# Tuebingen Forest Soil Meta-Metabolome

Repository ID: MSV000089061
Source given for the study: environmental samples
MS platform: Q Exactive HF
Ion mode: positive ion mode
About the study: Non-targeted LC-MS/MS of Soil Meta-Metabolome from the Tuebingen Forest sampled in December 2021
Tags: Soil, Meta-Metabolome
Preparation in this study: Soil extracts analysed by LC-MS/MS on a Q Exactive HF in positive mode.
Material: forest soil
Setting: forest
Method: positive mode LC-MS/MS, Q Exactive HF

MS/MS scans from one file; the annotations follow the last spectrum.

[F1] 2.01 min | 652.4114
(89.060,1.000) <C4H9O2+>
(133.086,0.382) <C6H13O3+>
(87.044,0.137) <C4H7O2+>
(177.112,0.064) <C8H17O4+>
(90.064,0.048)
(131.071,0.035) <C6H11O3+>
(134.090,0.029)
(73.066,0.022) <C4H9O+>
[F2] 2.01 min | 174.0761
(57.034,1.000) <C3H5O+>
(174.076,0.480) <C7H12NO4+ (precursor)>
(146.081,0.381) <C6H12NO3+ (CO lost)>
(148.097,0.367)
(104.071,0.276) <C4H10NO2+ (C3H2O2 lost)>
(128.071,0.270) <C6H10NO2+ (CH2O2 lost)>
(158.081,0.185)
(132.066,0.171) <C5H10NO3+ (C2H2O lost)>
(149.012,0.148)
(125.003,0.138)
(56.050,0.132) <C3H6N+>
(128.951,0.123)
(132.081,0.123)
(86.061,0.120) <C4H8NO+ (C3H4O3 lost)>
(106.992,0.111)
(72.045,0.091) <C3H6NO+>
(151.937,0.091)
(120.056,0.083)
[F3] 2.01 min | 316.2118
(74.097,1.000) <C4H12N+>
(89.060,0.110) <C4H9O2+>
(58.066,0.109) <C3H8N+>
(57.070,0.099) <C4H9+>
(75.100,0.075)
(102.092,0.057) <C5H12NO+>
(154.123,0.049) <C9H16NO+>
(73.029,0.040) <C3H5O2+>
(196.133,0.031)
(140.143,0.027)
(123.116,0.026)
(80.055,0.025)
(133.086,0.025)
(316.214,0.022) <C16H30NO5+ (precursor)>
(149.096,0.020)
[F4] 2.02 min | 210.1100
(210.110,1.000) <C9H17NNaO3+ (precursor)>
(99.044,0.779) <C5H7O2+>
(93.070,0.736) <C7H9+>
(107.086,0.673) <C8H11+>
(133.101,0.604)
(95.049,0.597) <C6H7O+>
(71.050,0.556) <C4H7O+>
(81.070,0.519) <C6H9+>
(70.066,0.507) <C4H8N+>
(151.112,0.491)
(98.097,0.485) <C6H12N+>
(135.080,0.481) <C9H11O+ (H6NNaO2 lost)>
(194.115,0.438)
(153.091,0.417) <C9H13O2+ (H4NNaO lost)>
(154.123,0.417)
(109.065,0.398) <C7H9O+>
(151.075,0.342) <C9H11O2+ (H6NNaO lost)>
(95.086,0.302) <C7H11+>
[F5] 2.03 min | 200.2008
(142.159,1.000) <C9H20N+ (C3H6O lost)>
(100.112,0.483) <C6H14N+>
(200.201,0.192) <C12H26NO+ (precursor)>
(143.162,0.104)
(58.066,0.081) <C3H8N+>
(101.116,0.035)
(184.133,0.033)
(128.951,0.021)
[F6] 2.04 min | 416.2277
(216.123,1.000) <C10H18NO4+>
(123.117,0.472) <C9H15+>
(89.060,0.424) <C4H9O2+>
(74.097,0.413) <C4H12N+>
(73.029,0.390) <C3H5O2+>
(202.107,0.360) <C9H16NO4+>
(159.065,0.316) <C7H11O4+>
(84.081,0.203) <C5H10N+>
(416.227,0.199) <C20H34NO8+ (precursor)>
(81.070,0.176) <C6H9+>
(133.086,0.164) <C6H13O3+>
(71.086,0.161) <C5H11+>
(102.092,0.159) <C5H12NO+>
(115.039,0.142) <C5H7O3+>
(217.126,0.133)
(99.044,0.129) <C5H7O2+>
(57.071,0.113) <C4H9+>
(145.049,0.081) <C6H9O4+>
[F7] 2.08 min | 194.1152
(154.123,1.000) <C9H16NO+ (HNaO lost)>
(194.116,0.986) <C9H17NNaO2+ (precursor)>
(89.060,0.520)
(138.066,0.518)
(135.044,0.341)
(137.096,0.285) <C9H13O+ (H4NNaO lost)>
(93.070,0.265) <C7H9+>
(107.086,0.247) <C8H11+ (CH6NNaO2 lost)>
(142.982,0.240)
(150.976,0.235)
(135.117,0.216)
(56.050,0.213) <C3H6N+>
(137.060,0.210)
(119.086,0.189) <C9H11+ (H6NNaO2 lost)>
(152.070,0.180)
(58.066,0.174) <C3H8N+>
(109.102,0.174) <C8H13+ (CH4NNaO2 lost)>
(154.982,0.168)
[F8] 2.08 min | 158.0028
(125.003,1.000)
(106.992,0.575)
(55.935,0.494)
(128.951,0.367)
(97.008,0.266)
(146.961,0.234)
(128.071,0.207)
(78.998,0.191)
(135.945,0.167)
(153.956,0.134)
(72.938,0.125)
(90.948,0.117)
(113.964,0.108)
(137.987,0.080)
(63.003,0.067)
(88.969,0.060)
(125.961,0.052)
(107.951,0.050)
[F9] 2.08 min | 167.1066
(107.086,1.000) <C8H11+ (C2H4O2 lost)>
(97.102,0.691) <C7H13+ (C3H2O2 lost)>
(125.096,0.612) <C8H13O+ (C2H2O lost)>
(83.086,0.585) <C6H11+ (C4H4O2 lost)>
(109.065,0.533) <C7H9O+ (C3H6O lost)>
(81.070,0.462) <C6H9+ (C4H6O2 lost)>
(55.055,0.419) <C4H7+>
(79.055,0.412) <C6H7+ (C4H8O2 lost)>
(93.070,0.388) <C7H9+ (C3H6O2 lost)>
(84.960,0.356)
(123.081,0.308) <C8H11O+ (C2H4O lost)>
(121.101,0.300) <C9H13+ (CH2O2 lost)>
(124.112,0.299)
(67.055,0.290) <C5H7+>
(116.966,0.230)
(95.086,0.204) <C7H11+ (C3H4O2 lost)>
(135.080,0.193) <C9H11O+ (CH4O lost)>
(99.044,0.183) <C5H7O2+ (C5H8 lost)>
[F10] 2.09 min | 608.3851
(89.060,1.000) <C4H9O2+>
(133.086,0.372) <C6H13O3+>
(87.045,0.117) <C4H7O2+>
(177.112,0.071) <C8H17O4+>
(90.064,0.047)
(134.089,0.029)
(131.070,0.027)
(107.070,0.021)
[F11] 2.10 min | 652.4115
(89.060,1.000) <C4H9O2+>
(133.086,0.406) <C6H13O3+>
(87.045,0.141) <C4H7O2+>
(177.112,0.066) <C8H17O4+>
(90.063,0.044)
(134.089,0.036)
(73.065,0.033) <C4H9O+>
(131.070,0.030) <C6H11O3+>
[F12] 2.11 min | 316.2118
(74.097,1.000) <C4H12N+>
(58.066,0.339) <C3H8N+>
(140.143,0.140) <C9H18N+>
(89.060,0.137) <C4H9O2+>
(316.212,0.088) <C16H30NO5+ (precursor)>
(57.071,0.076) <C4H9+>
(216.973,0.072)
(75.100,0.048)
(73.029,0.043) <C3H5O2+>
(133.087,0.041) <C6H13O3+>
(159.065,0.038)
(154.123,0.038)
(102.092,0.035)
(172.132,0.030)
(84.081,0.026)
(123.117,0.026)
(102.068,0.025)
(196.133,0.024)

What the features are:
F1 (652.4114): C28H58O15, [M+NH4]+: HO-PEG14-OH or an isomer (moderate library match). C(COCCOCCOCCOCCOCCOCCO)OCCOCCOCCOCCOCCOCCOCCO
F2 (174.0761): Ion formula C7H12NO4+; adduct and structure open.
F3 (316.2118): Ion formula C16H30NO5+; adduct and structure open.
F4 (210.1100): Ion formula C9H17NNaO3+; adduct and structure open. Another ion of the same compound would help confirm this.
F5 (200.2008): C12H26NO+; most likely C12H25NO as [M+H]+. No structure assigned.
Ranked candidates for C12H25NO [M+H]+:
4-(dibutylamino)butan-2-one, CCCCN(CCCC)CCC(C)=O 0.39
not listed 0.61
F6 (416.2277): C20H34NO8+; most likely C20H33NO8 as [M+H]+. No structure assigned.
F7 (194.1152): Ion formula C9H17NNaO2+; adduct and structure open. Another ion of the same compound would help confirm this.
F8 (158.0028): Not annotated.
F9 (167.1066): Ion formula C10H15O2+; adduct and structure open.
F10 (608.3851): Level 3: C26H54O14 | [M+NH4]+ | HO-PEG13-OH or isomer | OCCOCCOCCOCCOCCOCCOCCOCCOCCOCCOCCOCCOCCO
F11 (652.4115): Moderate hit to HO-PEG14-OH, O(CCO)CCOCCOCCOCCOCCOCCOCCOCCOCCOCCOCCOCCOCCO; C28H58O15 as [M+NH4]+. The formula is firmer than the structure.
F12 (316.2118): Ion formula C16H30NO5+; adduct and structure open.
